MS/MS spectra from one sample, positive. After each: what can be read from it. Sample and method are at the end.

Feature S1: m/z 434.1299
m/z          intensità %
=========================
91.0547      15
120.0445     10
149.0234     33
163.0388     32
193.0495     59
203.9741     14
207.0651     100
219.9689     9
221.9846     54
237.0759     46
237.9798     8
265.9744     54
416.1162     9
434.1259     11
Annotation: Unassigned. Retention time: 349 s.

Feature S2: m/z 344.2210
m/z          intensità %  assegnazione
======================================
81.0705      14           C6H9+
93.0704      30           C7H9+
95.0859      17           C7H11+
107.0859     15           C8H11+
109.1017     22           C8H13+
121.0651     33           C8H9O+
135.0805     16           C9H11O+
136.0757     100          C8H10NO+
139.0755     12           C8H11O2+
149.1324     24           C11H17+
186.0911     12           C12H12NO+
191.1428     12           C13H19O+
326.1755     19
326.2130     28           C21H28NO2+ (H2O lost)
Annotation: Formula only (level 4): C21H29NO3, [M+H]+. Retention time: 352 s.

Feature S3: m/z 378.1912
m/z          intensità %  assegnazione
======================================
123.1169     8            C9H15+
146.0599     18           C9H8NO+
148.0391     42           C8H6NO2+
164.0704     7            C9H10NO2+
176.0340     20           C9H6NO3+
194.0446     100          C9H8NO4+
332.1851     22           C19H26NO4+ (CH2O2 lost)
Annotation: C20H28NO6+; most likely C20H27NO6 as [M+H]+. No structure assigned. Estimated probability 0.96. Retention time: 354 s.

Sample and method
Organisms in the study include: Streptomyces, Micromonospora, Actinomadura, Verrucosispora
Instrument: Q Exactive
Time: 7 days
Extract: ethyl acetate
Strain: PTE-036
Method: Q Exactive, C18, positive mode
Medium: medium A1
Material: bacterial culture crude extract
Study: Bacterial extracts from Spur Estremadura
